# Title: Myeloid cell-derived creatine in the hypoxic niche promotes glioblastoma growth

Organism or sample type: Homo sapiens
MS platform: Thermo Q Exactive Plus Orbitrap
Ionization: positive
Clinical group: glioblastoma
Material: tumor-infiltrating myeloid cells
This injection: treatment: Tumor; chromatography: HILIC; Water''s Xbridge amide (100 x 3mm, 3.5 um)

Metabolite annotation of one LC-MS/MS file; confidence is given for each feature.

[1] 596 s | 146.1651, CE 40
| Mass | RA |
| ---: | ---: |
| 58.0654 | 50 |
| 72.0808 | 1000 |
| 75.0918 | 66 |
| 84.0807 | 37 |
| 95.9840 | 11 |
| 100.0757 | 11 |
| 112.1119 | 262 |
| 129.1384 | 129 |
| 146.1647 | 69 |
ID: Level 2: spermidine | C7H19N3 | [M+H]+ | NCCCCNCCCN

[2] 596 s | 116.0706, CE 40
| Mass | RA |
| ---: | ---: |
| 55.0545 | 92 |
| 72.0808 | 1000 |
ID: The ion is C5H10NO2+. (p = 1.00)

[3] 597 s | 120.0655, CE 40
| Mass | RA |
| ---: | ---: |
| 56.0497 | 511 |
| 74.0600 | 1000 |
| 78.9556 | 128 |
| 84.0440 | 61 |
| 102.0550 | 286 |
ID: Ion C4H10NO3+, likely [M+H]+ of C4H9NO3; structure open. Likely class: Carboxylic acids and derivatives. (p = 1.00).
Structure candidates for C4H9NO3 [M+H]+, most likely first: threonine, CC(O)C(N)C(=O)O (16%); other (84%)

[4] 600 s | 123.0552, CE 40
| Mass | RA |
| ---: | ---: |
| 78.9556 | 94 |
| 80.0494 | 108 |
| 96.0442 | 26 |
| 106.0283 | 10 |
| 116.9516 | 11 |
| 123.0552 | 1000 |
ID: Ion C6H7N2O+, likely [M+H]+ of C6H6N2O; structure open. (p = 0.91).
Structure candidates for C6H6N2O [M+H]+, most likely first: Nicotinamide, NC(=O)c1cccnc1 (48%); Isonicotinamide, NC(=O)c1ccncc1 (12%); other (40%)

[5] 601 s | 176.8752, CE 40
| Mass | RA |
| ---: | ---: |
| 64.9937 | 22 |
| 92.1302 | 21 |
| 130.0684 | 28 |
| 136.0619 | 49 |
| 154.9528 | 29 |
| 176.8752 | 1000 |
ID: Not annotated.

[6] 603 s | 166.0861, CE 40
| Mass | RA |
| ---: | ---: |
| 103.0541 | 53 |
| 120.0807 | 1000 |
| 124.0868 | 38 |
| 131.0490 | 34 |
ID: C9H11NO2, seen as [M+H]+; assigned to Phenylalanine, NC(Cc1ccccc1)C(=O)O. (p = 0.94).
Structure candidates for C9H11NO2 [M+H]+, most likely first: Phenylalanine, NC(Cc1ccccc1)C(=O)O (94%); other (6%)

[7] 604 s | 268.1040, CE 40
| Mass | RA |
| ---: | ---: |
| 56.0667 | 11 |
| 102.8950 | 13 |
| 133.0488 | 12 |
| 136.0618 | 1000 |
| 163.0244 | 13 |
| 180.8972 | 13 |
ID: The ion is C10H14N5O4+. (p = 0.91).
Structure candidates for C10H13N5O4 [M+H]+, most likely first: 2-(hydroxymethyl)-5-(2-imino-1H-purin-9-yl)oxolane-3,4-diol, N=c1nc2c(c[nH]1)ncn2C1OC(CO)C(O)C1O (18%); Adenosine, Nc1ncnc2c1ncn2C1OC(CO)C(O)C1O (7%); Nc1nncc2c1ncn2C1OC(CO)C(O)C1O (5%); 2-(6-aminopurin-9-yl)oxane-3,4,5-triol, Nc1ncnc2c1ncn2C1OCC(O)C(O)C1O (5%); other (65%)

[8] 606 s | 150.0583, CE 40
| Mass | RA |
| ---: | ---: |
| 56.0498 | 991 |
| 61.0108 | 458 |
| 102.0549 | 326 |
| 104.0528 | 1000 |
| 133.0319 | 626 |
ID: C5H11NO2S, seen as [M+H]+. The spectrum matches Methionine, CSCCC(N)C(=O)O (MSI level 2).

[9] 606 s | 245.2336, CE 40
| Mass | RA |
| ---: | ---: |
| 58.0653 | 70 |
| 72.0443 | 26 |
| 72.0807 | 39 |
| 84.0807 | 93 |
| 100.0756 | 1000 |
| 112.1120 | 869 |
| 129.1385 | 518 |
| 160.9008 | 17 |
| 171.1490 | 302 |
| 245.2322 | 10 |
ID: Neutral formula C12H28N4O ([M+H]+); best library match N1-acetylspermine, SMILES CC(=O)NCCCNCCCCNCCCN. Stereochemistry is not determined.

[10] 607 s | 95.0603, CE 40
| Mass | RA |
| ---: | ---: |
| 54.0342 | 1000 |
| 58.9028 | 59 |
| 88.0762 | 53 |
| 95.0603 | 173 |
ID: The ion is C5H7N2+. (p = 0.99)

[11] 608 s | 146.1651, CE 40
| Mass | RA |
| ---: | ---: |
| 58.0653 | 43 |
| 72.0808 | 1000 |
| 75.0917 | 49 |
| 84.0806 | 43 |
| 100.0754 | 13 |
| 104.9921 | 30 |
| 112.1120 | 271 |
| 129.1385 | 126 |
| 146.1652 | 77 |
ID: [M+H]+, C7H19N3, NCCCCNCCCN, spermidine [level 2]

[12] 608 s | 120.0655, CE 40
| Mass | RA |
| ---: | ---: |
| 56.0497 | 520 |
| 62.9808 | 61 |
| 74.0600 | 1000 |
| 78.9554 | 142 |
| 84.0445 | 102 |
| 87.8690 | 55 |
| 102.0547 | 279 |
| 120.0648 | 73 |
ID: Ion C4H10NO3+, likely [M+H]+ of C4H9NO3; structure open. (p = 0.99).
Structure candidates for C4H9NO3 [M+H]+, most likely first: threonine, CC(O)C(N)C(=O)O (16%); other (84%)

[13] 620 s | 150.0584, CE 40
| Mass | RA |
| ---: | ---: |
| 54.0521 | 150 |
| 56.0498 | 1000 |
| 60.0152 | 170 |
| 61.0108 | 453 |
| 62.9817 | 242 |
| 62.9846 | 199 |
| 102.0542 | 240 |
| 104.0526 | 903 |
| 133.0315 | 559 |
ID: Level 2: Methionine | C5H11NO2S | [M+H]+ | CSCCC(N)C(=O)O

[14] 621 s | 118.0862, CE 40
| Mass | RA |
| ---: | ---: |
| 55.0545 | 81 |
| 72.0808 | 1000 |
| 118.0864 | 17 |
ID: The ion is C5H12NO2+. (p = 1.00)

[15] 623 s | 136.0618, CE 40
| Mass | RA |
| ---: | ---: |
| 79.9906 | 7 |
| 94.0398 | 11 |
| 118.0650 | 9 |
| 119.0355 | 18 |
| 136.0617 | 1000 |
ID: The ion is C5H6N5+. (p = 1.00)

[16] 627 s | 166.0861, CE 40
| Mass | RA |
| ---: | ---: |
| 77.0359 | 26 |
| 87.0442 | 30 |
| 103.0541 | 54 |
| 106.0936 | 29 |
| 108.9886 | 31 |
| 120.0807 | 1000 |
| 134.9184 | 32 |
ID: Ion C9H12NO2+, likely [M+H]+ of C9H11NO2; structure open. (p = 0.96).
Structure candidates for C9H11NO2 [M+H]+, most likely first: Phenylalanine, NC(Cc1ccccc1)C(=O)O (35%); Atrolactamide, CC(O)(C(N)=O)c1ccccc1 (3%); other (62%)

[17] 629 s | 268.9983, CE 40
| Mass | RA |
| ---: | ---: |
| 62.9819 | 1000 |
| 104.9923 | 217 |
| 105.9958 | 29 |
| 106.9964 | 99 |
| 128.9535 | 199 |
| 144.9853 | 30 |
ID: Unassigned.

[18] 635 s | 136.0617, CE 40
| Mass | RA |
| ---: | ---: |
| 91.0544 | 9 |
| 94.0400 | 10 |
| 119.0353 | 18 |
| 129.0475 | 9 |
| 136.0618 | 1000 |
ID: The ion is C5H6N5+. (p = 1.00)
